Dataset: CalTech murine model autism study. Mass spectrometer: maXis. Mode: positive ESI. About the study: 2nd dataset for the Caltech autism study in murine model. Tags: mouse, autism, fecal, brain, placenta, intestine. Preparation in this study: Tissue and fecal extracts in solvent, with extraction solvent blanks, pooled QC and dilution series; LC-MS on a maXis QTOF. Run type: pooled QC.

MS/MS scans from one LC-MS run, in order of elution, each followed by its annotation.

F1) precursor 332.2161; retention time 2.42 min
mass:86.097 abundance:296 ann:C5H12N+; mass:149.060 abundance:120 ann:C9H9O2+; mass:173.128 abundance:999 ann:C8H17N2O2+; mass:174.130 abundance:123; mass:201.123 abundance:929 ann:C9H17N2O3+; mass:202.127 abundance:86; mass:298.177 abundance:113 ann:C14H24N3O4+ (loss of CH6O); mass:314.151 abundance:120; mass:330.203 abundance:282; mass:332.218 abundance:244 ann:precursor
Interpretation: Likely formula C15H29N3O5 ([M+H]+, ion C15H30N3O5+).
Chance of each structure for C15H29N3O5 [M+H]+: Ser-Leu-Leu, CC(C)CC(NC(=O)C(CC(C)C)NC(=O)C(N)CO)C(=O)O: 23% | Ser-Leu-Ile, CCC(C)C(NC(=O)C(CC(C)C)NC(=O)C(N)CO)C(=O)O: 9% | Ser-Ile-Leu, CCC(C)C(NC(=O)C(N)CO)C(=O)NC(CC(C)C)C(=O)O: 7% | Ser-Ile-Ile, CCC(C)C(NC(=O)C(NC(=O)C(N)CO)C(C)CC)C(=O)O: 5% | other: 56%

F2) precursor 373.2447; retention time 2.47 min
mass:86.097 abundance:638 ann:C5H12N+; mass:132.102 abundance:165 ann:C6H14NO2+; mass:143.118 abundance:154 ann:C7H15N2O+; mass:157.134 abundance:775 ann:C8H17N2O+; mass:185.129 abundance:723 ann:C9H17N2O2+; mass:189.123 abundance:704 ann:C8H17N2O3+; mass:215.140 abundance:149 ann:C10H19N2O3+; mass:243.133 abundance:370 ann:C11H19N2O4+; mass:355.227 abundance:272; mass:373.246 abundance:999 ann:precursor
Interpretation: Likely formula C17H32N4O5 ([M+H]+, ion C17H33N4O5+).

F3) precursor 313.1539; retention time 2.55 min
mass:86.097 abundance:596 ann:C5H12N+; mass:110.070 abundance:90; mass:120.081 abundance:999 ann:C8H10N+; mass:132.102 abundance:271 ann:C6H14NO2+; mass:249.101 abundance:137; mass:267.109 abundance:348; mass:289.689 abundance:99; mass:303.688 abundance:73; mass:311.169 abundance:129; mass:313.154 abundance:359 ann:precursor
Interpretation: Likely formula C18H20N2O3 ([M+H]+, ion C18H21N2O3+).
Chance of each structure for C18H20N2O3 [M+H]+: Phe-Phe, NC(Cc1ccccc1)C(=O)NC(Cc1ccccc1)C(=O)O: 34% | other: 66%

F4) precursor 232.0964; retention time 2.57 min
mass:127.035 abundance:76; mass:130.061 abundance:82; mass:159.090 abundance:150; mass:181.134 abundance:78; mass:185.109 abundance:78; mass:185.150 abundance:96; mass:186.091 abundance:999 ann:C12H12NO+ (loss of CH2O2); mass:187.095 abundance:108; mass:216.101 abundance:348; mass:232.098 abundance:102 ann:precursor
Interpretation: Ion formula C13H14NO3+; adduct and structure open.

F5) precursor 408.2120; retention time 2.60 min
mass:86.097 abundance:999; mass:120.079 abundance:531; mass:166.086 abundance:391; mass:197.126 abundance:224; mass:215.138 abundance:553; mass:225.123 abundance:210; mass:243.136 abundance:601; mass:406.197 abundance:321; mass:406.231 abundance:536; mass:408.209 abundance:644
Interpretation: Not annotated.

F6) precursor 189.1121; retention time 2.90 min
mass:83.086 abundance:35 ann:C6H11+; mass:107.083 abundance:35; mass:125.095 abundance:192 ann:C8H13O+ (loss of CH2O2 + H2O); mass:128.020 abundance:30; mass:138.027 abundance:43; mass:143.067 abundance:29; mass:144.042 abundance:36; mass:165.137 abundance:58; mass:171.101 abundance:194 ann:C9H15O3+ (loss of H2O); mass:189.112 abundance:999 ann:precursor
Interpretation: Likely formula C9H16O4 ([M+H]+, ion C9H17O4+).
Chance of each structure for C9H16O4 [M+H]+: Azelaic acid, O=C(O)CCCCCCCC(=O)O: 30% | other: 70%

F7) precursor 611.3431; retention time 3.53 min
mass:285.161 abundance:207 ann:C17H21N2O2+; mass:343.164 abundance:406 ann:C19H23N2O4+; mass:344.174 abundance:572 ann:C22H22N3O+; mass:462.268 abundance:241 ann:C32H34N2O+•; mass:468.248 abundance:940 ann:C26H34N3O5+; mass:469.251 abundance:347; mass:498.287 abundance:141; mass:593.334 abundance:631 ann:C33H45N4O6+ (loss of H2O); mass:594.335 abundance:210; mass:611.345 abundance:999 ann:precursor
Interpretation: Likely formula C33H46N4O7 ([M+H]+, ion C33H47N4O7+).

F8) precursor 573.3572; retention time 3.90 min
mass:439.367 abundance:267; mass:440.370 abundance:73; mass:457.379 abundance:273; mass:458.381 abundance:65; mass:475.390 abundance:999 ann:C29H51N2O3+ (loss of H2O4S); mass:476.392 abundance:347; mass:477.391 abundance:46; mass:493.400 abundance:250 ann:C29H53N2O4+ (loss of SO3); mass:494.399 abundance:60; mass:573.352 abundance:54 ann:precursor
Interpretation: Likely formula C29H52N2O7S ([M+H]+, ion C29H53N2O7S+). Likely class: Steroids and steroid derivatives.
Chance of each structure for C29H52N2O7S [M+H]+: CC(CCC(=O)NCCCCCN)C1CCC2C3C(O)CC4CC(OS(=O)(=O)O)CCC4(C)C3CC(O)C12C (in silico): 17% | CC(CCC(=O)NCCCCCN)C1CCC2C3C(O)CC4CC(O)CCC4(C)C3CC(OS(=O)(=O)O)C12C (in silico): 3% | other: 80%

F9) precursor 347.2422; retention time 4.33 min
mass:95.085 abundance:47 ann:C7H11+; mass:173.117 abundance:52 ann:C9H17O3+; mass:265.216 abundance:99 ann:C17H29O2+ (loss of CH6O4); mass:275.200 abundance:378 ann:C18H27O2+ (loss of H8O4); mass:276.203 abundance:45; mass:293.210 abundance:999 ann:C18H29O3+ (loss of 3 H2O); mass:294.213 abundance:157; mass:311.221 abundance:925 ann:C18H31O4+ (loss of 2 H2O); mass:312.224 abundance:163; mass:329.229 abundance:55
Interpretation: Likely formula C18H34O6 ([M+H]+, ion C18H35O6+).
Chance of each structure for C18H34O6 [M+H]+: Phloionic acid, O=C(O)CCCCCCCC(O)C(O)CCCCCCCC(=O)O: 46% | 13-(2,3-dihydroxycyclopentyl)-6,7-dihydroxytridecanoic acid, O=C(O)CCCCC(O)C(O)CCCCCCC1CCC(O)C1O: 3% | other: 51%

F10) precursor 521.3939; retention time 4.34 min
mass:114.091 abundance:158 ann:C6H12NO+; mass:131.118 abundance:442 ann:C6H15N2O+; mass:483.307 abundance:121; mass:485.372 abundance:380 ann:C30H49N2O3+ (loss of 2 H2O); mass:486.369 abundance:124; mass:501.317 abundance:125; mass:503.385 abundance:164 ann:C30H51N2O4+ (loss of H2O); mass:519.382 abundance:161; mass:519.414 abundance:222; mass:521.393 abundance:999 ann:precursor
Interpretation: Likely formula C30H52N2O5 ([M+H]+, ion C30H53N2O5+). Likely class: Steroids and steroid derivatives.

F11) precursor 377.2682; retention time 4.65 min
mass:121.102 abundance:142 ann:C9H13+; mass:135.116 abundance:123; mass:159.116 abundance:134; mass:195.117 abundance:122 ann:C15H15+; mass:237.165 abundance:145; mass:323.240 abundance:315; mass:341.246 abundance:999 ann:C23H33O2+ (loss of 2 H2O); mass:359.259 abundance:451 ann:C23H35O3+ (loss of H2O); mass:361.285 abundance:183; mass:377.271 abundance:455 ann:precursor
Interpretation: Ion formula C23H37O4+; adduct and structure open.
Chance of each structure for C23H36O4 [M+H]+: CC(CCC(=O)O)C1CCC2C3CCC4CC(O)CCC4(C)C3CC(=O)C12: 4% | CC(=O)C1C(CC(=O)O)CC2C3CCC4CC(O)CCC4(C)C3CCC21C: 4% | CC(CC(=O)O)C1CCC2C3C=CC4CC(O)CCC4(C)C3CC(O)C12C: 3% | other: 89%

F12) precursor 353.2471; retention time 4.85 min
mass:145.102 abundance:106; mass:169.101 abundance:86 ann:C13H13+; mass:235.148 abundance:72 ann:C18H19+; mass:245.152 abundance:211; mass:253.157 abundance:79; mass:271.168 abundance:249 ann:C18H23O2+ (loss of C6H10); mass:317.229 abundance:109; mass:335.237 abundance:260 ann:C24H31O+ (loss of H2O); mass:336.237 abundance:79; mass:353.247 abundance:999 ann:precursor
Interpretation: Ion formula C24H33O2+; adduct and structure open. May be an in-source fragment.

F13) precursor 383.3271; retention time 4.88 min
mass:81.069 abundance:23; mass:161.133 abundance:21; mass:232.116 abundance:83; mass:330.279 abundance:37; mass:348.291 abundance:379 ann:C22H38NO2+ (loss of H2O + NH3); mass:349.293 abundance:60; mass:365.316 abundance:999 ann:C22H41N2O2+ (loss of H2O); mass:366.317 abundance:142; mass:367.320 abundance:17; mass:383.326 abundance:298 ann:precursor
Interpretation: Likely formula C22H42N2O3 ([M+H]+, ion C22H43N2O3+).

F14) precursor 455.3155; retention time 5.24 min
mass:159.117 abundance:279 ann:C12H15+; mass:163.148 abundance:141 ann:C12H19+; mass:175.149 abundance:151 ann:C13H19+; mass:261.148 abundance:159 ann:C16H21O3+; mass:289.178 abundance:139; mass:409.309 abundance:232 ann:C28H41O2+ (loss of CH2O2); mass:425.305 abundance:224 ann:C28H41O3+ (loss of CH2O); mass:437.305 abundance:903 ann:C29H41O3+ (loss of H2O); mass:438.311 abundance:240 ann:C29H42O3+•; mass:455.315 abundance:999 ann:precursor
Interpretation: Ion formula C29H43O4+; adduct and structure open.

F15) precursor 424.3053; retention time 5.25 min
mass:161.137 abundance:62; mass:187.153 abundance:62; mass:299.137 abundance:105; mass:317.228 abundance:69; mass:335.232 abundance:88; mass:353.248 abundance:311 ann:C24H33O2+ (loss of H9NO3); mass:371.257 abundance:999 ann:C24H35O3+ (loss of 2 H2O + NH3); mass:372.261 abundance:157; mass:389.268 abundance:172 ann:C24H37O4+ (loss of H2O + NH3); mass:424.307 abundance:511 ann:precursor
Interpretation: Ion formula C24H42NO5+; adduct and structure open. Likely class: Steroids and steroid derivatives.
Chance of each structure for C24H38O5 [M+NH4]+: 3-alpha-7-beta-12-keto, CC(CCC(=O)O)C1CCC2C3C(O)CC4CC(O)CCC4(C)C3CC(=O)C12C: 29% | 7-Ketodeoxycholic acid, CC(CCC(=O)O)C1CCC2C3C(=O)CC4CC(O)CCC4(C)C3CC(O)C12C: 20% | 3beta,7alpha,12alpha-Trihydroxychol-5-en-24-oic Acid, CC(CCC(=O)O)C1CCC2C3C(O)C=C4CC(O)CCC4(C)C3CC(O)C12C: 5% | 3-Dehydrocholic acid, CC(CCC(=O)O)C1CCC2C3C(O)CC4CC(=O)CCC4(C)C3CC(O)C12C: 4% | CC(CCC(=O)O)C1CCC2C3C(O)CC4CC(O)CCC4(C)C3C(=O)CC12C: 4% | other: 38%

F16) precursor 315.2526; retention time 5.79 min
mass:81.071 abundance:267 ann:C6H9+; mass:95.085 abundance:315 ann:C7H11+; mass:109.101 abundance:271 ann:C8H13+; mass:121.102 abundance:140 ann:C9H13+; mass:123.117 abundance:287 ann:C9H15+; mass:173.114 abundance:124; mass:261.220 abundance:258 ann:C18H29O+ (loss of 3 H2O); mass:279.231 abundance:999 ann:C18H31O2+ (loss of 2 H2O); mass:280.233 abundance:151; mass:297.242 abundance:278 ann:C18H33O3+ (loss of H2O)
Interpretation: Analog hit: 3a,4b,7a-trihydroxy-5b-cholanoic acid | CC(CCC(=O)O)C1CCC2C3C(O)CC4C(O)C(O)CCC4(C)C3CCC12C | [M+H-H2O]+ | delta -76.0313 | -C6H4. Ion formula C18H35O4+. Treat the relationship as a lead only.

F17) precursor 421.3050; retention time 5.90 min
mass:114.095 abundance:57; mass:131.120 abundance:60; mass:147.081 abundance:53 ann:C10H11O+; mass:175.076 abundance:43 ann:C11H11O2+; mass:255.176 abundance:60; mass:273.188 abundance:76; mass:344.268 abundance:43; mass:403.295 abundance:999 ann:C24H39N2O3+ (loss of H2O); mass:404.302 abundance:177 ann:C24H40N2O3+•; mass:421.306 abundance:164
Interpretation: Ion formula C24H41N2O4+; adduct and structure open.

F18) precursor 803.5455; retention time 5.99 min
mass:374.277 abundance:48; mass:392.287 abundance:50; mass:411.250 abundance:187 ann:C24H36NaO4+; mass:412.250 abundance:53; mass:413.200 abundance:56; mass:413.266 abundance:999 ann:C24H38NaO4+; mass:414.269 abundance:235; mass:431.278 abundance:59; mass:801.535 abundance:57; mass:803.538 abundance:173
Interpretation: Ion formula C48H76NaO8+; adduct and structure open. Likely class: Steroids and steroid derivatives.

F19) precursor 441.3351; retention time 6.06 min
mass:133.101 abundance:254 ann:C10H13+; mass:147.115 abundance:305; mass:163.149 abundance:247 ann:C12H19+; mass:193.158 abundance:257 ann:C13H21O+; mass:205.158 abundance:325 ann:C14H21O+; mass:215.182 abundance:260; mass:405.315 abundance:331 ann:C29H41O+ (loss of 2 H2O); mass:423.327 abundance:686 ann:C29H43O2+ (loss of H2O); mass:424.327 abundance:228; mass:441.338 abundance:999 ann:precursor
Interpretation: Ion formula C29H45O3+; adduct and structure open.

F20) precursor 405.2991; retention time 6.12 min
mass:147.117 abundance:135 ann:C11H15+; mass:159.116 abundance:240 ann:C12H15+; mass:161.132 abundance:162 ann:C12H17+; mass:199.148 abundance:125 ann:C15H19+; mass:337.255 abundance:166; mass:369.279 abundance:748 ann:C25H37O2+ (loss of 2 H2O); mass:370.283 abundance:127; mass:387.290 abundance:999 ann:C25H39O3+ (loss of H2O); mass:388.292 abundance:216; mass:405.300 abundance:590 ann:precursor
Interpretation: Likely formula C25H40O4 ([M+H]+, ion C25H41O4+).

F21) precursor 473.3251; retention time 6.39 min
mass:121.101 abundance:128 ann:C9H13+; mass:149.132 abundance:131 ann:C11H17+; mass:157.101 abundance:142 ann:C12H13+; mass:177.164 abundance:696 ann:C13H21+; mass:219.140 abundance:105; mass:261.149 abundance:117 ann:C16H21O3+; mass:455.317 abundance:999 ann:C29H43O4+ (loss of H2O); mass:456.316 abundance:261; mass:471.312 abundance:123; mass:473.326 abundance:151 ann:precursor
Interpretation: Ion formula C29H45O5+; adduct and structure open. May be an in-source fragment.

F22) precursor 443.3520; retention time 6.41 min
mass:109.102 abundance:183 ann:C8H13+; mass:133.100 abundance:196; mass:149.132 abundance:179 ann:C11H17+; mass:175.147 abundance:192 ann:C13H19+; mass:177.165 abundance:421 ann:C13H21+; mass:189.165 abundance:231 ann:C14H21+; mass:407.329 abundance:176 ann:C29H43O+ (loss of 2 H2O); mass:413.343 abundance:194 ann:C28H45O2+ (loss of CH2O); mass:425.342 abundance:999 ann:C29H45O2+ (loss of H2O); mass:443.350 abundance:647 ann:precursor
Interpretation: Ion formula C29H47O3+; adduct and structure open.

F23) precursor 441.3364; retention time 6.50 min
mass:177.164 abundance:200 ann:C13H21+; mass:187.148 abundance:319 ann:C14H19+; mass:189.164 abundance:198 ann:C14H21+; mass:191.180 abundance:177 ann:C14H23+; mass:201.163 abundance:191 ann:C15H21+; mass:233.151 abundance:373; mass:299.258 abundance:999 ann:C18H35O3+; mass:423.326 abundance:451 ann:C29H43O2+ (loss of H2O); mass:439.360 abundance:378; mass:441.336 abundance:942 ann:precursor
Interpretation: Ion formula C29H45O3+; adduct and structure open.

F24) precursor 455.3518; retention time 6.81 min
mass:95.086 abundance:119 ann:C7H11+; mass:135.117 abundance:133 ann:C10H15+; mass:161.132 abundance:91 ann:C12H17+; mass:193.158 abundance:130 ann:C13H21O+; mass:261.184 abundance:326 ann:C17H25O2+; mass:289.217 abundance:113 ann:C19H29O2+; mass:419.331 abundance:149 ann:C30H43O+ (loss of 2 H2O); mass:437.341 abundance:672 ann:C30H45O2+ (loss of H2O); mass:438.345 abundance:163; mass:455.352 abundance:999 ann:precursor
Interpretation: Ion formula C30H47O3+; adduct and structure open.

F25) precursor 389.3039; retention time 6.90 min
mass:93.071 abundance:142 ann:C7H9+; mass:161.133 abundance:126 ann:C12H17+; mass:167.105 abundance:111; mass:203.181 abundance:138; mass:215.182 abundance:93; mass:289.221 abundance:96; mass:371.293 abundance:999 ann:C25H39O2+ (loss of H2O); mass:372.263 abundance:89; mass:372.297 abundance:195; mass:389.306 abundance:149 ann:precursor
Interpretation: Ion formula C25H41O3+; adduct and structure open.

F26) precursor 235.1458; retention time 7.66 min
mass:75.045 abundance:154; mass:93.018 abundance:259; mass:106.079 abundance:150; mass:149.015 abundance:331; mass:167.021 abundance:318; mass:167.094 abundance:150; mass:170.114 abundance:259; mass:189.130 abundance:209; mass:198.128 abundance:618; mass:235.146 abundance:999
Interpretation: Unknown.

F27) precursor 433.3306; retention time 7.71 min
mass:161.132 abundance:450 ann:C12H17+; mass:253.195 abundance:118; mass:255.210 abundance:351 ann:C19H27+; mass:271.206 abundance:73 ann:C19H27O+; mass:273.222 abundance:999 ann:C19H29O+; mass:274.227 abundance:165; mass:415.321 abundance:337 ann:C27H43O3+ (loss of H2O); mass:416.328 abundance:97; mass:431.314 abundance:122; mass:433.331 abundance:990 ann:precursor
Interpretation: Likely formula C27H44O4 ([M+H]+, ion C27H45O4+).

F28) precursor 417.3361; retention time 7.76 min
mass:135.115 abundance:83; mass:197.082 abundance:101; mass:215.180 abundance:86 ann:C16H23+; mass:223.170 abundance:77 ann:C14H23O2+; mass:229.197 abundance:104; mass:237.186 abundance:84 ann:C15H25O2+; mass:243.214 abundance:80; mass:399.326 abundance:999 ann:C27H43O2+ (loss of H2O); mass:400.329 abundance:203; mass:415.320 abundance:79
Interpretation: Ion formula C27H45O3+; adduct and structure open.
Chance of each structure: 3beta,7beta-Dihydroxy-5beta-cholestan-26-oic acid, CC(CCCC(C)C1CCC2C3C(O)CC4CC(O)CCC4(C)C3CCC12C)C(=O)O as [M+H-H2O]+: 15% | 3beta,12alpha-Dihydroxy-5beta-cholestan-26-oic acid, CC(CCCC(C)C1CCC2C3CCC4CC(O)CCC4(C)C3CC(O)C12C)C(=O)O as [M+H-H2O]+: 5% | 3-hydroxy-5-cholestenoic acid, CC(CCCC(C)C1CCC2C3CC=C4CC(O)CCC4(C)C3CCC12C)C(=O)O as [M+H]+: 4% | other: 76%

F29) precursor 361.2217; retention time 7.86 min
mass:111.009 abundance:56; mass:129.018 abundance:658 ann:C5H5O4+; mass:139.002 abundance:104; mass:157.013 abundance:82 ann:C6H5O5+; mass:185.081 abundance:999 ann:C9H13O4+; mass:186.082 abundance:47; mass:213.075 abundance:46; mass:259.153 abundance:479 ann:C13H23O5+; mass:260.158 abundance:67; mass:359.294 abundance:129
Interpretation: Ion formula C18H33O7+; adduct and structure open.

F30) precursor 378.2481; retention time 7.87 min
mass:129.018 abundance:942 ann:C5H5O4+; mass:130.022 abundance:132; mass:139.003 abundance:119; mass:157.013 abundance:136 ann:C6H5O5+; mass:169.023 abundance:107; mass:185.080 abundance:999 ann:C9H13O4+; mass:186.086 abundance:91; mass:213.074 abundance:67; mass:259.153 abundance:933 ann:C13H23O5+; mass:361.221 abundance:302 ann:C18H33O7+ (loss of NH3)
Interpretation: Ion formula C18H36NO7+; adduct and structure open. This ion alone may not settle the call.
